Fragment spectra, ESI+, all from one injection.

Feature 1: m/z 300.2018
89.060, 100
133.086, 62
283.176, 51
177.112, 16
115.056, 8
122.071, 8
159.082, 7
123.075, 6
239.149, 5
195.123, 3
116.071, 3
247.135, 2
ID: Hexaethylene glycol, OCCOCCOCCOCCOCCOCCO or a close isomer (C12H26O7, [M+NH4]+). (p = 0.93). Retention time: 0.8 min.
Peaks:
89.060 C4H9O2+
239.149 C10H23O6+ loss of C2H7NO
283.176 C12H27O7+ loss of NH3
Structure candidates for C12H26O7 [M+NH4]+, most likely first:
Hexaethylene glycol, OCCOCCOCCOCCOCCOCCO 0.46
none of these 0.54

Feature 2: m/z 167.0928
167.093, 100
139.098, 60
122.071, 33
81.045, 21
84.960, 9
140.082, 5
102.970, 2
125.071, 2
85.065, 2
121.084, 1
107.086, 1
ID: The ion is C7H11N4O+. (p = 1.00). Retention time: 0.8 min.
Peaks:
81.045 C4H5N2+ loss of C3H6N2O
122.071 C6H8N3+ loss of CH3NO
139.098 C6H11N4+ loss of CO
140.082 C6H10N3O+ loss of HCN
167.093 precursor

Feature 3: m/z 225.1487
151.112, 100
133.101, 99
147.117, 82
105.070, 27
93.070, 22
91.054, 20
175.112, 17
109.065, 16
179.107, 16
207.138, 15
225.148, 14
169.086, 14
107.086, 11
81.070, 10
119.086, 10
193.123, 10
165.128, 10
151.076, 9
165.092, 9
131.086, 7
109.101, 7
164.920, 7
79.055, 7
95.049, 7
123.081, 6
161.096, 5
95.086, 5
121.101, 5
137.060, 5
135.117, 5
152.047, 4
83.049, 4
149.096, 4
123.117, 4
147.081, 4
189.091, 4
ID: Ion C13H21O3+, likely [M+H]+ of C13H20O3; structure open. (p = 0.96). Retention time: 0.9 min.
Peaks:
79.055 C6H7+
81.070 C6H9+
83.049 C5H7O+
91.054 C7H7+
93.070 C7H9+
95.049 C6H7O+
95.086 C7H11+
105.070 C8H9+
107.086 C8H11+
109.065 C7H9O+
109.101 C8H13+
119.086 C9H11+
131.086 C10H11+ loss of C3H10O3
135.117 C10H15+ loss of C3H6O3
137.060 C8H9O2+ loss of C5H12O
147.117 C11H15+ loss of C2H6O3
151.076 C9H11O2+ loss of C4H10O
151.112 C10H15O+ loss of C3H6O2
161.096 C11H13O+ loss of C2H8O2
165.092 C10H13O2+ loss of C3H8O
165.128 C11H17O+ loss of C2H4O2
169.086 C9H13O3+ loss of C4H8
175.112 C12H15O+ loss of CH6O2
179.107 C11H15O2+ loss of C2H6O
193.123 C12H17O2+ loss of CH4O
207.138 C13H19O2+ loss of H2O
225.148 precursor
Structure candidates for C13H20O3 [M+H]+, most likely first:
Methyl jasmonate, CCC=CCC1C(=O)CCC1CC(=O)OC 0.44
none of these 0.56

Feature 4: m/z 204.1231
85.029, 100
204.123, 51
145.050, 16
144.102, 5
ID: The ion is C9H18NO4+. (p = 1.00). Retention time: 0.9 min.
Peaks:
85.029 C4H5O2+
144.102 C7H14NO2+ loss of C2H4O2
145.050 C6H9O4+ loss of C3H9N
204.123 precursor

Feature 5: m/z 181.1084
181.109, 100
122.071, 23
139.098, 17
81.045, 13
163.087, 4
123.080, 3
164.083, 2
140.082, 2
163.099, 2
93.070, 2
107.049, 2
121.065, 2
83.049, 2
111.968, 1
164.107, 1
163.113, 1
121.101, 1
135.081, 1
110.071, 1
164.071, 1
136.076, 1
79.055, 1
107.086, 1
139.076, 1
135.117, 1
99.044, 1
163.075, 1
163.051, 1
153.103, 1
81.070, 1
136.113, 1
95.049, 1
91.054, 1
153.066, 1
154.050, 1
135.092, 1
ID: The ion is C8H13N4O+. (p = 1.00). Retention time: 0.9 min.
Peaks:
79.055 C6H7+
81.045 C4H5N2+
110.071 C5H8N3+ loss of C3H5NO
122.071 C6H8N3+ loss of C2H5NO
139.098 C6H11N4+ loss of C2H2O
140.082 C6H10N3O+ loss of C2H3N
163.099 C8H11N4+ loss of H2O
164.083 C8H10N3O+ loss of NH3
181.109 precursor

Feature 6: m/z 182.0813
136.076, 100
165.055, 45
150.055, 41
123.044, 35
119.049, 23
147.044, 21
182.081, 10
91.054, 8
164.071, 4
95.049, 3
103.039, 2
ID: The ion is C9H12NO3+. (p = 1.00). Retention time: 1.0 min.
Peaks:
91.054 C7H7+ loss of C2H5NO3
119.049 C8H7O+ loss of CH5NO2
123.044 C7H7O2+ loss of C2H5NO
136.076 C8H10NO+ loss of CH2O2
147.044 C9H7O2+ loss of H2O + NH3
150.055 C8H8NO2+ loss of CH4O
164.071 C9H10NO2+ loss of H2O
165.055 C9H9O3+ loss of NH3
182.081 precursor

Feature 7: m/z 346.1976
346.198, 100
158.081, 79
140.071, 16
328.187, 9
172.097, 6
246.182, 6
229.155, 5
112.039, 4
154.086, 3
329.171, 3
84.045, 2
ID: Ion C15H28N3O6+, likely [M+H]+ of C15H27N3O6; structure open. Class: Carboxylic acids and derivatives. (p = 1.00). Retention time: 1.0 min.
Peaks:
112.039 C5H6NO2+
140.071 C7H10NO2+
158.081 C7H12NO3+
172.097 C8H14NO3+
229.155 C11H21N2O3+
246.182 C11H24N3O3+
328.187 C15H26N3O5+ loss of H2O
346.198 precursor
Structure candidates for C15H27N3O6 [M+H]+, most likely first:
O=C(O)CCC(=O)NCCCCNCCCNC(=O)CCC(=O)O (in silico) 0.22
none of these 0.78

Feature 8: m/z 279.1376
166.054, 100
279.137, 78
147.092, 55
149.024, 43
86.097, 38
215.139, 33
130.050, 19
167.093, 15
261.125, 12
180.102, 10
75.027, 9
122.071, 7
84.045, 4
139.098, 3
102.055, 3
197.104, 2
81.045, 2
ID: Ion C11H23N2O4S+, likely [M+H]+ of C11H22N2O4S; structure open. (p = 0.92). Retention time: 1.0 min.
Peaks:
75.027 C3H7S+
84.045 C4H6NO+
86.097 C5H12N+
130.050 C5H8NO3+
147.092 C9H11N2+
149.024 C8H5O3+
166.054 C5H12NO3S+
180.102 C10H14NO2+ loss of CH9NO2S
215.139 C10H19N2O3+ loss of CH4OS
279.137 precursor
Structure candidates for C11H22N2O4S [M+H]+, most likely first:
Ile-Met(O), CCC(C)C(N)C(=O)NC(CC[S+](C)[O-])C(=O)O 0.39
CC(C)CC(N)C(=O)NC(CCS(C)=O)C(=O)O 0.18
none of these 0.43

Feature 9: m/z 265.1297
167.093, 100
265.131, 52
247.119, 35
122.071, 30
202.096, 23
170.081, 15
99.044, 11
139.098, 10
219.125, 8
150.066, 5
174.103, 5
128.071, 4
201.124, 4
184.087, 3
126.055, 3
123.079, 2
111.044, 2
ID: The ion is C12H17N4O3+. (p = 1.00). Retention time: 1.0 min.
Peaks:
99.044 C5H7O2+
122.071 C6H8N3+
128.071 C6H10NO2+
139.098 C6H11N4+
150.066 C7H8N3O+
167.093 C7H11N4O+ loss of C5H6O2
170.081 C8H12NO3+ loss of C4H5N3
174.103 C10H12N3+ loss of C2H5NO3
219.125 C11H15N4O+ loss of CH2O2
247.119 C12H15N4O2+ loss of H2O
265.131 precursor

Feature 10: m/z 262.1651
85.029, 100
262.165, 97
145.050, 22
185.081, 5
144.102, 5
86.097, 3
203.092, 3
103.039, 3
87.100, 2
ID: Lipid: CAR 5:0;O (C12H23NO5, [M+H]+). Retention time: 1.0 min.
Peaks:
85.029 C4H5O2+
144.102 C7H14NO2+
145.050 C6H9O4+
185.081 C9H13O4+ loss of C3H11NO
262.165 precursor

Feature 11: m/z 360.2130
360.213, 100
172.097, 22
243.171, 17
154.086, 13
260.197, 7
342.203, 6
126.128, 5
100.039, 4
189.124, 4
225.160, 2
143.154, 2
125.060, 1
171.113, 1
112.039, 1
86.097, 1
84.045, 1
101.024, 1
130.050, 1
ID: The ion is C16H30N3O6+. (p = 0.99). Retention time: 1.0 min.
Peaks:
100.039 C4H6NO2+
125.060 C7H9O2+
126.128 C8H16N+
143.154 C8H19N2+
154.086 C8H12NO2+
171.113 C8H15N2O2+
172.097 C8H14NO3+
189.124 C8H17N2O3+
225.160 C12H21N2O2+
243.171 C12H23N2O3+
260.197 C12H26N3O3+
342.203 C16H28N3O5+ loss of H2O
360.213 precursor

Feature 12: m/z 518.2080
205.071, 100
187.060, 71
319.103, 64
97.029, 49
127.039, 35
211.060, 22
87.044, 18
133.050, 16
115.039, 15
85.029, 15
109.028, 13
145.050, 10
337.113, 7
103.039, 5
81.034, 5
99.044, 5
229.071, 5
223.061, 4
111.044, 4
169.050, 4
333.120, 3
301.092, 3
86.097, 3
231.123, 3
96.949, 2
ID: Ion C19H36NO15+, likely [M+NH4]+ of C19H32O15; structure open. (p = 0.99). Retention time: 1.1 min.
Peaks:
81.034 C5H5O+
85.029 C4H5O2+
87.044 C4H7O2+
97.029 C5H5O2+
99.044 C5H7O2+
103.039 C4H7O3+
109.028 C6H5O2+
115.039 C5H7O3+
127.039 C6H7O3+
133.050 C5H9O4+
145.050 C6H9O4+
187.060 C8H11O5+
205.071 C8H13O6+
211.060 C10H11O5+
223.061 C11H11O5+
229.071 C10H13O6+
337.113 C13H21O10+

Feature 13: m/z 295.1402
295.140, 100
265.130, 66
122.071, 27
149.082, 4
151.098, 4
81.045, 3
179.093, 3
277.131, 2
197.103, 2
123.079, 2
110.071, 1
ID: Best ion formula, uncertain: C13H19N4O4+. (p = 0.53). Retention time: 1.1 min.
Peaks:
81.045 C4H5N2+
122.071 C6H8N3+
149.082 C7H9N4+
151.098 C7H11N4+
265.130 C12H17N4O3+ loss of CH2O
295.140 precursor

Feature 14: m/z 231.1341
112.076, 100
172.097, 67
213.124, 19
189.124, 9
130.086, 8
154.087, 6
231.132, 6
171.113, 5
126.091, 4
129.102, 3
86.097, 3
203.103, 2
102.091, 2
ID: The ion is C10H19N2O4+. (p = 1.00). Retention time: 1.2 min.
Peaks:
112.076 C6H10NO+
126.091 C7H12NO+
130.086 C6H12NO2+
154.087 C8H12NO2+ loss of C2H7NO2
171.113 C8H15N2O2+ loss of C2H4O2
172.097 C8H14NO3+ loss of C2H5NO
189.124 C8H17N2O3+ loss of C2H2O
213.124 C10H17N2O3+ loss of H2O
231.132 precursor

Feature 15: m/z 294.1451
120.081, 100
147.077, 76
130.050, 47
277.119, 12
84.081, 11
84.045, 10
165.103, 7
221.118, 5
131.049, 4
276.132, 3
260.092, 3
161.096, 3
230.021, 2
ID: Level 3: C14H19N3O4 | [M+H]+ | Phe-Gln or isomer | NC(=O)CCC(NC(=O)C(N)Cc1ccccc1)C(=O)O. Retention time: 1.2 min.
Peaks:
84.045 C4H6NO+
84.081 C5H10N+
120.081 C8H10N+
130.050 C5H8NO3+
131.049 C9H7O+
147.077 C5H11N2O3+
165.103 C9H13N2O+
277.119 C14H17N2O4+ loss of NH3

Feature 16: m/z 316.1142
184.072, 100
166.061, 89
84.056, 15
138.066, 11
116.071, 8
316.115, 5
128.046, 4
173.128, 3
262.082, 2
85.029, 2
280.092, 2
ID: Ion C12H18N3O7+; neutral C12H17N3O7, RDBE 6; structure open. Retention time: 1.4 min.
Peaks:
84.056 C3H6N3+
116.071 C5H10NO2+
128.046 C4H6N3O2+
138.066 C6H8N3O+
166.061 C7H8N3O2+
184.072 C7H10N3O3+
316.115 precursor

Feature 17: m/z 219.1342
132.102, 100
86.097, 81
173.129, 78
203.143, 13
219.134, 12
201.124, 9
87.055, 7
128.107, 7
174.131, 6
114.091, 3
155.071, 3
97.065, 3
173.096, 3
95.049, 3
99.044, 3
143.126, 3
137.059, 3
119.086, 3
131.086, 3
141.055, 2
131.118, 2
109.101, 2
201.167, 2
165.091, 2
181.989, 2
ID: Tentative: Serylleucine (C9H18N2O4, [M+H]+), CC(C)CC(NC(=O)C(N)CO)C(=O)O, or a close isomer. Retention time: 1.4 min.
Peaks:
86.097 C5H12N+
87.055 C3H7N2O+
132.102 C6H14NO2+ loss of C3H5NO2
173.129 C8H17N2O2+ loss of CH2O2
201.124 C9H17N2O3+ loss of H2O
219.134 precursor

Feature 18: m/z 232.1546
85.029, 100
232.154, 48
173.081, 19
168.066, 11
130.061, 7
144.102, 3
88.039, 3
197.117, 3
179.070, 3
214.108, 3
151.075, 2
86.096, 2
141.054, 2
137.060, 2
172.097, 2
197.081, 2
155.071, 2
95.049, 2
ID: CAR 4:0, C11H21NO4, [M+H]+; acylcarnitine by its class-specific fragments. Retention time: 1.5 min.
Peaks:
85.029 C4H5O2+
173.081 C8H13O4+ loss of C3H9N
232.154 precursor

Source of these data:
Organism: Pseudo-nitzschia cuspidata
Instrument: Q Exactive
Method: Q Exactive
Treatment: jasmonic acid
Project: 220420 PcuspJA EnvMetabOrbi
MassIVE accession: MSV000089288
